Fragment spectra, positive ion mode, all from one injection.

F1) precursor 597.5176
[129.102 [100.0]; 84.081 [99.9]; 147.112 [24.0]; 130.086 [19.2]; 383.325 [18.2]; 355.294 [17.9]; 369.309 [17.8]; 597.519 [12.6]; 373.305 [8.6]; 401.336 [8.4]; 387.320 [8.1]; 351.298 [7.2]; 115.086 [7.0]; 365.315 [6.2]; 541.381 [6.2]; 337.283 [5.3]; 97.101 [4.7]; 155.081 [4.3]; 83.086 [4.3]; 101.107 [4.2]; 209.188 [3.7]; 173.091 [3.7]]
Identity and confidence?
Ion C35H69N2O5+, likely [M+H]+ of C35H68N2O5; structure open. Likely class: Carboxylic acids and derivatives. (p = 0.98). Retention time: 1596 s.
Peak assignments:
- 83.086 = C6H11+
- 84.081 = C5H10N+
- 97.101 = C7H13+
- 101.107 = C5H13N2+
- 115.086 = C5H11N2O+
- 129.102 = C6H13N2O+
- 130.086 = C6H12NO2+
- 147.112 = C6H15N2O2+
- 155.081 = C7H11N2O2+
- 337.283 = C20H37N2O2+
- 355.294 = C20H39N2O3+
- 365.315 = C22H41N2O2+
- 369.309 = C21H41N2O3+
- 373.305 = C20H41N2O4+
- 383.325 = C22H43N2O3+
- 387.320 = C21H43N2O4+
- 401.336 = C22H45N2O4+
- 597.519 = precursor

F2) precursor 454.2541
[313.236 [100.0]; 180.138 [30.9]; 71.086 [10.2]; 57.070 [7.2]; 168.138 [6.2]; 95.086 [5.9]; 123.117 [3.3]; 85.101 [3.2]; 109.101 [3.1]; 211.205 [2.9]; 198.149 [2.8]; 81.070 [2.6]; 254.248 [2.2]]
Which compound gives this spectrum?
Ion C20H41NO8P+, likely [M+H]+ of C20H40NO8P; structure open. (p = 0.98). Retention time: 1601 s.
Peak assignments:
- 57.070 = C4H9+
- 71.086 = C5H11+
- 95.086 = C7H11+
- 168.138 = C10H18NO+
- 180.138 = C11H18NO+
- 313.236 = C18H33O4+
Candidates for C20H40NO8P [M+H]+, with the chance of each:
- CCCCCCCCCCCCCC(=O)OCC(COP(=O)(O)OCCN)OC=O (in silico) 14%
- other 86%

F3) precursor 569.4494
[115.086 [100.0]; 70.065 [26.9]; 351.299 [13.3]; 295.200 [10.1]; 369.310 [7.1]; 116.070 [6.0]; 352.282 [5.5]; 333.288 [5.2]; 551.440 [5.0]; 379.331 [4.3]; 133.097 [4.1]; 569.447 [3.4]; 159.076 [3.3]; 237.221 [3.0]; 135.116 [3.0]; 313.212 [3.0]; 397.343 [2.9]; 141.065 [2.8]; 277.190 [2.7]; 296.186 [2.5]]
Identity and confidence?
Ion C32H61N2O6+, likely [M+H]+ of C32H60N2O6; structure open. (p = 0.78). Retention time: 1577 s.
Peak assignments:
- 70.065 = C4H8N+
- 115.086 = C5H11N2O+
- 116.070 = C5H10NO2+
- 133.097 = C5H13N2O2+
- 295.200 = C16H27N2O3+
- 351.299 = C21H39N2O2+
- 369.310 = C21H41N2O3+
- 379.331 = C23H43N2O2+
- 551.440 = C32H59N2O5+
- 569.447 = precursor

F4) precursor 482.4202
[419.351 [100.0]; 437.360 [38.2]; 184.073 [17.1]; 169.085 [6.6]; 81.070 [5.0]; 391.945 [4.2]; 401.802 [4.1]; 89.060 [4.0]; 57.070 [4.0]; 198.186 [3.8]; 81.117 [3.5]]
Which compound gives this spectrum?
Unassigned. Retention time: 1595 s.

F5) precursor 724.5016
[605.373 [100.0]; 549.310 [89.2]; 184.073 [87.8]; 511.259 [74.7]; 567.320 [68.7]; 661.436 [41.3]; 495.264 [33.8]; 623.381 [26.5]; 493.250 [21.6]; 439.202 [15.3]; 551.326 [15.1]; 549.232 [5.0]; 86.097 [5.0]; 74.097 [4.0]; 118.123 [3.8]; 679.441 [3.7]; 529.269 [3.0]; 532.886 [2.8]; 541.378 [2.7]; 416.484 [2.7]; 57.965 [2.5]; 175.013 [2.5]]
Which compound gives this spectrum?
No confident match or formula. Retention time: 1593 s.

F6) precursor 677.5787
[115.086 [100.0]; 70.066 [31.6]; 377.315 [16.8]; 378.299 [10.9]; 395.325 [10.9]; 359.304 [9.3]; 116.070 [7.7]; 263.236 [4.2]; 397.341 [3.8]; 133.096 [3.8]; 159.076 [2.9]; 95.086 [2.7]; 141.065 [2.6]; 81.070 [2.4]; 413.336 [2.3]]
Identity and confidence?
Ion C41H77N2O5+, likely [M+H]+ of C41H76N2O5; structure open. Likely class: Carboxylic acids and derivatives. (p = 0.90). Retention time: 1585 s.
Peak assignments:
- 70.066 = C4H8N+
- 115.086 = C5H11N2O+
- 116.070 = C5H10NO2+
- 263.236 = C18H31O+
- 359.304 = C23H39N2O+
- 377.315 = C23H41N2O2+
- 378.299 = C23H40NO3+
- 395.325 = C23H43N2O3+
Candidates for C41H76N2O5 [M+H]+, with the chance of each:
- CCCCCCCCC=CCCCCCCCC(=O)OC(C=CCCCCCCCC)CCCCCCC(=O)NC(CCCN)C(=O)O 6%
- CCCCCCCCC=CCCCCCCCC(=O)OC(CCCCCC=CCCCCCCCC)CC(=O)NC(CCCN)C(=O)O (in silico) 5%
- other 89%

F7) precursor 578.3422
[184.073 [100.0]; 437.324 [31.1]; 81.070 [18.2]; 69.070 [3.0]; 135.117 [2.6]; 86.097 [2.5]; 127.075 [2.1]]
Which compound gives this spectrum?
Ion formula C28H53NO9P+; adduct and structure open. Likely class: Glycerophospholipids. (p = 0.96). Retention time: 1581 s.
Peak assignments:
- 81.070 = C6H9+
- 184.073 = C5H15NO4P+
- 437.324 = C26H45O5+

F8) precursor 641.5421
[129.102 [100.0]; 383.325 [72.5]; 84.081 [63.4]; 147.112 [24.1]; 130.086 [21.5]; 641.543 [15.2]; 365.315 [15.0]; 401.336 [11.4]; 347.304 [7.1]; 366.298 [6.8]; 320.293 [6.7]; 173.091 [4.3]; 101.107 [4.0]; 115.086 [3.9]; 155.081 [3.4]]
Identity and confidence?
Ion C37H73N2O6+, likely [M+H]+ of C37H72N2O6; structure open. (p = 0.96). Retention time: 1583 s.
Peak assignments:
- 84.081 = C5H10N+
- 129.102 = C6H13N2O+
- 130.086 = C6H12NO2+
- 147.112 = C6H15N2O2+
- 173.091 = C7H13N2O3+
- 320.293 = C21H38NO+
- 347.304 = C22H39N2O+
- 365.315 = C22H41N2O2+
- 366.298 = C22H40NO3+
- 383.325 = C22H43N2O3+
- 401.336 = C22H45N2O4+
- 641.543 = precursor

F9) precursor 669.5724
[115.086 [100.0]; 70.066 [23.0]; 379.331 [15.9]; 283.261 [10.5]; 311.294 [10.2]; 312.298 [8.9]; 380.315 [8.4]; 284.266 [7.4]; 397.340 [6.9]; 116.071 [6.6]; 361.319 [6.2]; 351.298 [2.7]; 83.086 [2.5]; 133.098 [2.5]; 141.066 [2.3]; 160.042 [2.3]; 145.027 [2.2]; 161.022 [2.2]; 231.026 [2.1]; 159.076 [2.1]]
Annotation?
Ion C39H77N2O6+, likely [M+H]+ of C39H76N2O6; structure open. (p = 0.97). Retention time: 1577 s.
Peak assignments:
- 70.066 = C4H8N+
- 115.086 = C5H11N2O+
- 116.071 = C5H10NO2+
- 311.294 = C20H39O2+
- 361.319 = C23H41N2O+
- 379.331 = C23H43N2O2+
- 380.315 = C23H42NO3+

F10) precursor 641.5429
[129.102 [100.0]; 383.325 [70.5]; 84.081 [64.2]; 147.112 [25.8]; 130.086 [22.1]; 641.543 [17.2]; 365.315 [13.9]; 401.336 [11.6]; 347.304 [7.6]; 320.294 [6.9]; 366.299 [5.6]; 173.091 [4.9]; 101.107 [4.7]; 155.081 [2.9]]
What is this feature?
Ion C37H73N2O6+, likely [M+H]+ of C37H72N2O6; structure open. (p = 0.96). Retention time: 1594 s.
Peak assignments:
- 84.081 = C5H10N+
- 101.107 = C5H13N2+
- 129.102 = C6H13N2O+
- 130.086 = C6H12NO2+
- 147.112 = C6H15N2O2+
- 173.091 = C7H13N2O3+
- 320.294 = C21H38NO+
- 347.304 = C22H39N2O+
- 365.315 = C22H41N2O2+
- 366.299 = C22H40NO3+
- 383.325 = C22H43N2O3+
- 401.336 = C22H45N2O4+
- 641.543 = precursor

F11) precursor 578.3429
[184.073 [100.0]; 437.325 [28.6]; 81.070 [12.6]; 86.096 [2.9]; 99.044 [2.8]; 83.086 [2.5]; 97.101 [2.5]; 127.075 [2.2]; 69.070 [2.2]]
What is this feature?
Ion formula C28H53NO9P+; adduct and structure open. (p = 0.96). Retention time: 1597 s.
Peak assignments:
- 81.070 = C6H9+
- 184.073 = C5H15NO4P+
- 437.325 = C26H45O5+

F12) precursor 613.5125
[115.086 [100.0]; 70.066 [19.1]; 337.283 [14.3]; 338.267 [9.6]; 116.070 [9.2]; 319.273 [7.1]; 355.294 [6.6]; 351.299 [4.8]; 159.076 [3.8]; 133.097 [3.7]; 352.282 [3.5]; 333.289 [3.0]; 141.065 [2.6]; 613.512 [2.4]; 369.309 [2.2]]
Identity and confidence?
Ion C35H69N2O6+, likely [M+H]+ of C35H68N2O6; structure open. (p = 0.99). Retention time: 1596 s.
Peak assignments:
- 70.066 = C4H8N+
- 115.086 = C5H11N2O+
- 116.070 = C5H10NO2+
- 319.273 = C20H35N2O+
- 337.283 = C20H37N2O2+
- 338.267 = C20H36NO3+
- 355.294 = C20H39N2O3+
- 613.512 = precursor
Candidates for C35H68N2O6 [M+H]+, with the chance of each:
- CC(C)CCCCCCCCCC(O)CC(=O)OC(CCCCCCCCCC(C)C)CC(=O)NC(CCCN)C(=O)O (in silico) 13%
- other 87%

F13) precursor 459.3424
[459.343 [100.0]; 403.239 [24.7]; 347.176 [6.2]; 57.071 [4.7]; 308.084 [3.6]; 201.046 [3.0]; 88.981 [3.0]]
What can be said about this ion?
Unassigned. Retention time: 1602 s.

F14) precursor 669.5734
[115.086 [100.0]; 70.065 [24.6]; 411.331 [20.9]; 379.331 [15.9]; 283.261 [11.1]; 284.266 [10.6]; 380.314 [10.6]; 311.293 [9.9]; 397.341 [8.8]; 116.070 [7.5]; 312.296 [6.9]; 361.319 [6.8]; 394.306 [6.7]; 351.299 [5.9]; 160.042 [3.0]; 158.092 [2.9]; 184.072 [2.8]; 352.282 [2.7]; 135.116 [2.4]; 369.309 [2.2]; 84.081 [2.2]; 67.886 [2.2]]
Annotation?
Ion C39H77N2O6+, likely [M+H]+ of C39H76N2O6; structure open. (p = 0.95). Retention time: 1589 s.
Peak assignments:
- 70.065 = C4H8N+
- 115.086 = C5H11N2O+
- 116.070 = C5H10NO2+
- 351.299 = C21H39N2O2+
- 379.331 = C23H43N2O2+
- 397.341 = C23H45N2O3+

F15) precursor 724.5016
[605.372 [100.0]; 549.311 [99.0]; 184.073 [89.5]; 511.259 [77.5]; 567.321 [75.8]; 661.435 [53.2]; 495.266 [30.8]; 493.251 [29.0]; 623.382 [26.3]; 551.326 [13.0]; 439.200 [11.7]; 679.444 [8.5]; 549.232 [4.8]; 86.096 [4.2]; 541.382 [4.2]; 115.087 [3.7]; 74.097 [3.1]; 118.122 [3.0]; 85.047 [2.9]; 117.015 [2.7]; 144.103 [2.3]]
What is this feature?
Unknown. Retention time: 1582 s.

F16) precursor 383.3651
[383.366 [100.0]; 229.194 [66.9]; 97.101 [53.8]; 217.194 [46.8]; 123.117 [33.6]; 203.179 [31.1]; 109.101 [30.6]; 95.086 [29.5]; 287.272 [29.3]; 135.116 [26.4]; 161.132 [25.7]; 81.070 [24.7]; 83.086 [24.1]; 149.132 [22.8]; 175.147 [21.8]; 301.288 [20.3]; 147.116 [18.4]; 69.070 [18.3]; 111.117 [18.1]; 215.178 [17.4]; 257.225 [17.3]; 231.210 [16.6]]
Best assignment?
Level 4: C28H47+. Retention time: 1601 s.
Peak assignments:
- 69.070 = C5H9+
- 81.070 = C6H9+
- 83.086 = C6H11+
- 95.086 = C7H11+
- 97.101 = C7H13+
- 109.101 = C8H13+
- 111.117 = C8H15+
- 123.117 = C9H15+
- 135.116 = C10H15+
- 147.116 = C11H15+
- 149.132 = C11H17+
- 161.132 = C12H17+
- 175.147 = C13H19+
- 203.179 = C15H23+
- 215.178 = C16H23+
- 217.194 = C16H25+
- 229.194 = C17H25+
- 231.210 = C17H27+
- 257.225 = C19H29+
- 287.272 = C21H35+
- 301.288 = C22H37+
- 383.366 = precursor

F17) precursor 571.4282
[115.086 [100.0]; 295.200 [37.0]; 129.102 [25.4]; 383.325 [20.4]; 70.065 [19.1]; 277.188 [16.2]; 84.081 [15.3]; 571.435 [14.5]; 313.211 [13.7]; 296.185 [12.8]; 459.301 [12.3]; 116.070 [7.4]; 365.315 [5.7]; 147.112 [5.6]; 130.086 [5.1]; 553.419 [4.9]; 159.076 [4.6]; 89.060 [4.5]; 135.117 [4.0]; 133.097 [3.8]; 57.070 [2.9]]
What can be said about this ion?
Ion C31H59N2O7+, likely [M+H]+ of C31H58N2O7; structure open. (p = 0.91). Retention time: 1599 s.
Peak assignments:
- 70.065 = C4H8N+
- 84.081 = C5H10N+
- 115.086 = C5H11N2O+
- 116.070 = C5H10NO2+
- 129.102 = C6H13N2O+
- 130.086 = C6H12NO2+
- 135.117 = C10H15+
- 147.112 = C6H15N2O2+
- 159.076 = C6H11N2O3+
- 295.200 = C16H27N2O3+
- 296.185 = C16H26NO4+
- 313.211 = C16H29N2O4+
- 365.315 = C22H41N2O2+
- 383.325 = C22H43N2O3+
- 553.419 = C31H57N2O6+
- 571.435 = precursor

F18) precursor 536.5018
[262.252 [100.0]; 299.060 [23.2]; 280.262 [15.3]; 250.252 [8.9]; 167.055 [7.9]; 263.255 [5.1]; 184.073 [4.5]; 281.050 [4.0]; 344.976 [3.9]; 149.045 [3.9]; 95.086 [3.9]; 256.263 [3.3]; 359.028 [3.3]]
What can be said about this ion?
Ion C34H66NO3+, likely [M+H]+ of C34H65NO3; structure open. (p = 0.96). Retention time: 1596 s.
Peak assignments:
- 250.252 = C17H32N+
- 262.252 = C18H32N+
- 280.262 = C18H34NO+

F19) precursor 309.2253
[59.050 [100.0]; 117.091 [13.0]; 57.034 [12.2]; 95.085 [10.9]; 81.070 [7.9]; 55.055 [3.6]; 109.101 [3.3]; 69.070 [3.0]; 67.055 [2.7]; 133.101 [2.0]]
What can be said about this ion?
Ion C15H33O6+, likely [M+H]+ of C15H32O6; structure open. Likely class: Organooxygen compounds. (p = 0.97). Retention time: 1602 s.
Peak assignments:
- 57.034 = C3H5O+
- 59.050 = C3H7O+
- 81.070 = C6H9+
- 95.085 = C7H11+
- 117.091 = C6H13O2+
Candidates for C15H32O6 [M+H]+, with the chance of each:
- PPG (5), CC(O)COC(C)COC(C)COC(C)COC(C)CO 28%
- CC(O)COCC(C)OC(C)COCC(C)OC(C)CO 8%
- CC(O)COC(C)COCC(C)OCC(C)OCC(C)O 4%
- OCCCOCCCOCCCOCCCOCCCO 3%
- other 57%

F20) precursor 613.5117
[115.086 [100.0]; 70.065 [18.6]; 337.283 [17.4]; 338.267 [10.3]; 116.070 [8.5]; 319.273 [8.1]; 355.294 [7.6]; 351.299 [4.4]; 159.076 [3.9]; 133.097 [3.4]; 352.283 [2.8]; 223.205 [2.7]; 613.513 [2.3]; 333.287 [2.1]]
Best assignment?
Ion C35H69N2O6+, likely [M+H]+ of C35H68N2O6; structure open. (p = 0.99). Retention time: 1586 s.
Peak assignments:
- 70.065 = C4H8N+
- 115.086 = C5H11N2O+
- 116.070 = C5H10NO2+
- 319.273 = C20H35N2O+
- 337.283 = C20H37N2O2+
- 338.267 = C20H36NO3+
- 351.299 = C21H39N2O2+
- 613.513 = precursor
Candidates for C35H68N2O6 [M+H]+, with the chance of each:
- CC(C)CCCCCCCCCC(O)CC(=O)OC(CCCCCCCCCC(C)C)CC(=O)NC(CCCN)C(=O)O (in silico) 13%
- other 87%

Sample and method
Organism or sample type: Polaribacter porphyrae
Acquired on: Q Exactive Plus
Preparation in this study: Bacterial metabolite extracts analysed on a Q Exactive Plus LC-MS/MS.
Material: bacterial metabolite extract
Setting: Wadden Sea isolate
Data set: microbeMASST submission MPI Bremen
Repository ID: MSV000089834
